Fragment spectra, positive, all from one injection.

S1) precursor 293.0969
86.0609 / 967 "C4H8NO+"
88.0399 / 298 "C3H6NO2+"
102.0551 / 679 "C4H8NO2+"
104.0707 / 225 "C4H10NO2+"
114.0549 / 2727 "C5H8NO2+"
132.0649 / 9999 "C5H10NO3+"
133.0680 / 519
160.0595 / 2812 "C6H10NO4+ (piece *CCN(CC(=O)O)CC(=O)O)"
161.0628 / 265
Assignment: Putatively EDTA (C10H16N2O8, [M+H]+): O=C(O)CN(CCN(CC(=O)O)CC(=O)O)CC(=O)O. Class: Carboxylic acids and derivatives. Observed at 0.3 min.

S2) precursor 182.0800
91.0549 / 9999 "C7H7+ benzyl/tropylium"
92.0587 / 682
93.0593 / 374
95.0494 / 4047 "C6H7O+ (piece *c1ccc(O)cc1)"
96.0544 / 576
103.0557 / 379
107.0479 / 3012 "C7H7O+ hydroxybenzyl"
108.0526 / 212
109.0635 / 750 "C7H9O+ (piece *Cc1ccc(O)cc1)"
117.0573 / 566
118.0649 / 893
119.0487 / 7118 "C8H7O+ loss of CH5NO2"
119.0758 / 292
120.0523 / 443
123.0428 / 4028 "C7H7O2+ loss of C2H5NO"
124.0495 / 223
136.0748 / 4824 "C8H10NO+ tyrosine immonium"
137.0771 / 688
147.0461 / 566
148.0366 / 226
Assignment: Putatively Tyrosine (C9H11NO3, [M+H]+): NC(Cc1ccc(O)cc1)C(=O)O No standard was run, so an isomer is possible. (Organic acids and derivatives > Carboxylic acids and derivatives). Observed at 0.4 min.

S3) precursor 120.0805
77.0006 / 286
77.0409 / 739
91.0540 / 3967 "C7H7+ loss of CH3N"
92.0571 / 418
93.0610 / 464
102.0475 / 1637
103.0543 / 9999 "C8H7+ loss of NH3"
103.0884 / 461
103.1058 / 275
104.0557 / 2162
118.0652 / 1700
120.0794 / 2066 "precursor"
Assignment: Composition C8H10N+; not identified further. Confidence 1.00. Observed at 0.4 min.

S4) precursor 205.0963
91.0551 / 770 "C7H7+"
115.0542 / 2049 "C9H7+ loss of C2H6N2O2"
116.0579 / 476
117.0586 / 1991
118.0652 / 9999 "C8H8N+ (piece *c1c[nH]c2ccccc12)"
119.0683 / 1073
127.0543 / 239 "C10H7+ loss of CH6N2O2"
130.0645 / 2064 "C9H8N+ indolylmethyl (quinolinium)"
131.0688 / 344
132.0808 / 2881 "C9H10N+ (piece *Cc1c[nH]c2ccccc12)"
133.0834 / 304
142.0648 / 2502 "C10H8N+ loss of CH5NO2"
143.0724 / 5556
144.0793 / 3574 "C10H10N+ loss of CH3NO2"
145.0829 / 612
146.0595 / 6337 "C9H8NO+ loss of C2H5NO"
147.0624 / 881
159.0914 / 917 "C10H11N2+ tryptophan immonium"
160.0749 / 375
160.0940 / 234
170.0598 / 1716 "C11H8NO+ loss of H2O + NH3"
171.0643 / 453
188.0699 / 660 "C11H10NO2+ loss of NH3"
Assignment: C11H12N2O2, seen as [M+H]+. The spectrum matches Tryptophan, NC(Cc1c[nH]c2ccccc12)C(=O)O (MSI level 2). (Organoheterocyclic compounds / Indoles and derivatives). Observed at 0.8 min.

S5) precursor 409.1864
132.0806 / 258
144.0792 / 727 "C10H10N+"
146.0594 / 2912 "C9H8NO+"
147.0620 / 254
159.0918 / 473 "C10H11N2+"
170.0594 / 264
188.0701 / 9999 "C11H10NO2+"
189.0736 / 1022
205.0968 / 1056 "C11H13N2O2+"
206.1006 / 212
Assignment: Composition C22H25N4O4+; not identified further. Likely class: Indoles and derivatives. Confidence 0.99. Observed at 0.8 min.
Structure candidates for C11H12N2O2 [2M+H]+, most likely first: Tryptophan, NC(Cc1c[nH]c2ccccc12)C(=O)O, p=30%; not listed, p=70%

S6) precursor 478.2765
112.0883 / 876
115.0871 / 305 "C5H11N2O+"
129.1031 / 409 "C6H13N2O+"
154.0976 / 762 "C7H12N3O+"
155.0810 / 1627 "C7H11N2O2+"
157.1030 / 541 "C12H13+"
166.0859 / 632 "C9H12NO2+"
169.1078 / 2768 "C7H13N4O+"
170.1105 / 346
180.0756 / 318 "C8H10N3O2+"
197.1021 / 3076
198.1039 / 466
214.1295 / 300 "C8H16N5O2+"
215.1112 / 311
226.1574 / 345
232.1386 / 670 "C8H18N5O3+"
254.1473 / 292
268.1760 / 1608
285.2030 / 1234
296.1714 / 424 "C13H22N5O3+"
313.2007 / 529
314.1817 / 2054 "C13H24N5O4+"
315.1816 / 340 "C17H23N4O2+"
331.2081 / 4016 "C13H27N6O4+"
332.2105 / 557
461.2485 / 2842 "C22H33N6O5+ loss of NH3"
462.2528 / 307
478.2764 / 9999 "precursor"
Assignment: Ion C22H36N7O5+, likely [M+H]+ of C22H35N7O5; structure open. Likely class: Polypeptides. Confidence 0.95. Observed at 2.5 min.
Structure candidates for C22H35N7O5 [M+H]+, most likely first: CC(C)C(NC(=O)CNC(=O)C(N)CCCNC(=N)N)C(=O)NC(Cc1ccccc1)C(=O)O (in silico), p=17%; not listed, p=83%

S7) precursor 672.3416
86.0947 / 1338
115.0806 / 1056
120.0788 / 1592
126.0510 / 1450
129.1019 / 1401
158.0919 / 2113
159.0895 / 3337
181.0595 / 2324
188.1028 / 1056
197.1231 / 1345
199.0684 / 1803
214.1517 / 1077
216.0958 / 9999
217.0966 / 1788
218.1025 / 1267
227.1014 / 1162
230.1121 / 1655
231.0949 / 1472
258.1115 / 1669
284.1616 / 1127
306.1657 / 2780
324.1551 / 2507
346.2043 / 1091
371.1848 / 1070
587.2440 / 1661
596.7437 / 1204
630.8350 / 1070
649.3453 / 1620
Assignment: Unknown. Observed at 3.7 min.

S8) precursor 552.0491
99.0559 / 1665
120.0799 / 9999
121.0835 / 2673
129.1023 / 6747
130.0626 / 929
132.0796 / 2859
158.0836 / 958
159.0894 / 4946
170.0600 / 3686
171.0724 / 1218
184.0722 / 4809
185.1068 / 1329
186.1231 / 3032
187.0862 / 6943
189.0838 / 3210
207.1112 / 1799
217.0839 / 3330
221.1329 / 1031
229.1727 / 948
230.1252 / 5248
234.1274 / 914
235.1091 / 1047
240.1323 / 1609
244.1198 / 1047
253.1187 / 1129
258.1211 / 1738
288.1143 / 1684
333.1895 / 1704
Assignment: No confident match or formula. Observed at 4.4 min.

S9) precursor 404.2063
85.0290 / 213
91.0550 / 473 "C7H7+"
93.0708 / 2240 "C7H9+"
99.0438 / 286
103.0394 / 258
103.0550 / 332
105.0700 / 9999 "C8H9+"
106.0742 / 956
111.0423 / 954 "C6H7O2+"
117.0554 / 290
119.0509 / 314
121.0640 / 7939 "C8H9O+"
122.0681 / 592
129.0546 / 579 "C6H9O3+"
147.0639 / 269
167.0845 / 201
Assignment: Ion C22H30NO6+, likely [M+NH4]+ of C22H26O6; structure open. Confidence 0.95. Observed at 5.3 min.
Structure candidates for C22H26O6 [M+NH4]+, most likely first: Cc1ccc(C2OC3COC(c4ccc(C)cc4)OC3C(C(O)CO)O2)cc1, p=47%; Cc1ccc(C2OCC(C(O)C(O)C3COC(c4ccc(C)cc4)O3)O2)cc1, p=9%; Cc1ccccc1C1OC2COC(c3ccccc3C)OC2C(C(O)CO)O1, p=4%; Cc1ccc(C2OCC(C3OC(c4ccc(C)cc4)OC3C(O)CO)O2)cc1, p=3%; not listed, p=37%

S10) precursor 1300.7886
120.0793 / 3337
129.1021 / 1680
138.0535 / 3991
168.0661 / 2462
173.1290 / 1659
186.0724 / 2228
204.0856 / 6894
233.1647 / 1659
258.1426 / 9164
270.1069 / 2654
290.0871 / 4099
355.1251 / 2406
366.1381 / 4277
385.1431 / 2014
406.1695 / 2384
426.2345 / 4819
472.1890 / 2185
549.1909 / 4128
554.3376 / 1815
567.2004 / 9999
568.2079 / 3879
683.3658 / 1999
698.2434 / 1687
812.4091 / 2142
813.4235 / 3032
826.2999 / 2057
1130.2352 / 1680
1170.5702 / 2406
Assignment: Unassigned. Observed at 5.4 min.

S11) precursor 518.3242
104.1071 / 1299 "C5H14NO+"
124.9996 / 511 "C2H6O4P+"
184.0724 / 9999 "C5H15NO4P+"
185.0750 / 569
258.1088 / 221
335.2581 / 217
500.3127 / 467 "C26H47NO6P+ loss of H2O"
518.3237 / 1142 "precursor"
Assignment: Fragments are those of a lysophosphatidylcholine. Mass fits LPC 18:3, C26H48NO7P, as [M+H]+. Observed at 6.0 min.

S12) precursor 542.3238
86.0973 / 236
104.1073 / 1549 "C5H14NO+"
124.9997 / 604 "C2H6O4P+"
184.0723 / 9999 "C5H15NO4P+"
185.0753 / 519
258.1092 / 217
524.3120 / 352
542.3234 / 1077 "precursor"
Assignment: [M+H]+ of LPC 20:5, C28H48NO7P (rule-based lipid annotation). Observed at 6.0 min.

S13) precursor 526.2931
91.0543 / 2101 "C7H7+"
93.0703 / 1213 "C7H9+"
104.1073 / 2668 "C5H14NO+"
105.0679 / 1450
107.0896 / 868
119.0851 / 1494 "C9H11+"
121.1033 / 1025
125.0005 / 986 "C2H6O4P+"
131.0847 / 3095 "C10H11+"
133.1134 / 991
145.1017 / 1479 "C11H13+"
155.0094 / 1139 "C3H8O5P+"
157.1016 / 1025 "C12H13+"
171.1127 / 1016
183.1174 / 1001 "C14H15+"
184.0714 / 9999 "C5H15NO4P+"
185.0779 / 2055
185.1278 / 1060
186.0782 / 1849
216.0560 / 937
258.1099 / 912
354.2808 / 3137
385.2750 / 7509 "C25H37O3+"
386.2739 / 2076
401.2763 / 1016
481.2345 / 2386 "C25H38O7P+ loss of C2H7N"
482.2321 / 932 "C24H37NO7P+ loss of C3H8"
524.3721 / 1267
Assignment: Composition C27H45NO7P+; not identified further. Likely class: Glycerophospholipids. Confidence 0.99. Observed at 6.3 min.

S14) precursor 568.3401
104.1074 / 1344 "C5H14NO+"
124.9997 / 495 "C2H6O4P+"
184.0726 / 9999 "C5H15NO4P+"
185.0758 / 558
258.1092 / 226
550.3289 / 407 "C30H49NO6P+ loss of H2O"
568.3394 / 1450 "precursor"
Assignment: lysophosphatidylcholine; LPC 22:6; C30H50NO7P; [M+H]+. Double-bond position and branching are not determined. Observed at 6.3 min.

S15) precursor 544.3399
104.1074 / 1413 "C5H14NO+"
124.9996 / 500 "C2H6O4P+"
184.0726 / 9999 "C5H15NO4P+"
185.0756 / 577
258.1094 / 241
483.2484 / 794
484.2511 / 249
526.3290 / 449 "C28H49NO6P+ loss of H2O"
544.3398 / 1614 "precursor"
Assignment: Fragments are those of a lysophosphatidylcholine. Mass fits LPC 20:4, C28H50NO7P, as [M+H]+. Double-bond position and branching are not determined. Observed at 6.3 min.

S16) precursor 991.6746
184.0728 / 9999 "C5H15NO4P+"
185.0762 / 509
478.3288 / 227
496.3402 / 4958
497.3435 / 1143
991.6746 / 956 "precursor"
Assignment: Composition C48H101N2O14P2+; not identified further. Likely class: Glycerophospholipids. Confidence 0.98. Observed at 6.4 min.

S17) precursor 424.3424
85.0296 / 2863 "C4H5O2+"
86.0269 / 126
95.0868 / 247 "C7H11+"
105.0714 / 223 "C8H9+"
107.0851 / 161 "C8H11+"
109.1013 / 220 "C8H13+"
111.0797 / 130 "C7H11O+"
119.0848 / 145 "C9H11+"
121.1020 / 201 "C9H13+"
133.1000 / 190 "C10H13+"
135.1173 / 169 "C10H15+"
137.1324 / 139 "C10H17+"
139.1124 / 146 "C9H15O+"
144.1012 / 1662 "C7H14NO2+"
145.1025 / 209
147.1161 / 370 "C11H15+"
157.0472 / 133
161.1268 / 209
165.1261 / 238 "C11H17O+"
175.1475 / 289 "C13H19+"
213.1154 / 147
227.1273 / 135 "C12H19O4+"
245.2282 / 307 "C18H29+"
253.1388 / 164
263.2388 / 241 "C18H31O+"
269.1772 / 127 "C15H25O4+"
365.2742 / 256
424.3421 / 9999 "precursor"
Assignment: [M+H]+ of CAR 18:2, C25H45NO4 (rule-based lipid annotation). The chain is known only by its carbons and double bonds. Observed at 6.5 min.

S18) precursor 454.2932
83.0833 / 257
95.0849 / 453 "C7H11+"
98.9871 / 213
109.0715 / 298
119.0903 / 296
134.1067 / 215
137.1348 / 242
142.0239 / 340
155.0071 / 230
160.1173 / 240
183.1022 / 223
183.9911 / 238
184.0738 / 506
185.0784 / 413
185.1321 / 355
187.1471 / 221
205.0916 / 230
240.0994 / 585
257.2480 / 464 "C16H33O2+"
282.2791 / 1671 "C18H36NO+"
283.2843 / 716
313.2730 / 9999 "C19H37O3+"
314.2795 / 1361
315.2768 / 257
339.2858 / 264
353.2084 / 317
369.2160 / 381
420.2746 / 238
Assignment: Composition C21H45NO7P+; not identified further. Likely class: Glycerophospholipids. Confidence 1.00. Observed at 6.5 min.

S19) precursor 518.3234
104.1078 / 1747 "C5H14NO+"
146.9818 / 1578 "C2H5NaO4P+"
184.0731 / 677
313.2743 / 2204 "C19H37O3+"
314.2775 / 461
415.2218 / 247 "C19H37NaO6P+"
459.2496 / 9999 "C21H41NaO7P+ loss of C3H9N"
460.2533 / 1991
461.2547 / 329
478.3307 / 327
518.3231 / 937 "precursor"
Assignment: C24H50NO7P, [M+Na]+: LPC 16:0 or an isomer (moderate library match). The spectrum gives chain length, not branching or attachment site. Compound class: lysophosphatidylcholine. Observed at 6.5 min.

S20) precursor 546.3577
104.1078 / 1225 "C5H14NO+"
125.0002 / 471 "C2H6O4P+"
184.0733 / 9999 "C5H15NO4P+"
185.0764 / 555
258.1100 / 267
363.2899 / 211
528.3464 / 421 "C28H51NO6P+ loss of H2O"
546.3568 / 1504 "precursor"
Assignment: LPC 20:3, C28H52NO7P, [M+H]+; lysophosphatidylcholine by its class-specific fragments. The chain is known only by its carbons and double bonds. Observed at 6.5 min.

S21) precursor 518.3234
86.0970 / 249
104.1078 / 2417 "C5H14NO+"
124.9995 / 371
146.9820 / 1929 "C2H5NaO4P+"
184.0734 / 7607
313.2744 / 2442 "C19H37O3+"
314.2766 / 467
415.2218 / 310
459.2494 / 9999 "C21H41NaO7P+ loss of C3H9N"
460.2531 / 2153
461.2537 / 327
478.3311 / 232
518.3231 / 908 "precursor"
Assignment: Composition C24H50NNaO7P+; not identified further. Likely class: Glycerophospholipids. Confidence 1.00. Observed at 6.6 min.

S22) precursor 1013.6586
104.1075 / 2158 "C5H14NO+"
184.0735 / 9999
459.2493 / 2702
460.2592 / 364
478.3315 / 557
496.3421 / 7929
497.3456 / 500
504.3454 / 286
510.3578 / 273
518.3238 / 6835
519.3280 / 1289
520.3388 / 760
522.3582 / 4812
523.3606 / 400
544.3412 / 468
1013.6586 / 841 "precursor"
Assignment: Composition C48H100N2NaO14P2+; not identified further. Likely class: Glycerophospholipids. Confidence 0.96. Observed at 6.6 min.

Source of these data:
Sample origin: Mus musculus
Instrument: impact
Study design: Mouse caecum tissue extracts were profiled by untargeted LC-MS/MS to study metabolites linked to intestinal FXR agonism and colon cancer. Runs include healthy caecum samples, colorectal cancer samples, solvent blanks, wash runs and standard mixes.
Run details: material: caecum tissue; extract: methanol-water (1:1); health: colorectal cancer; method: C18 RP-UHPLC, Bruker Maxis Impact, positive ESI
Project: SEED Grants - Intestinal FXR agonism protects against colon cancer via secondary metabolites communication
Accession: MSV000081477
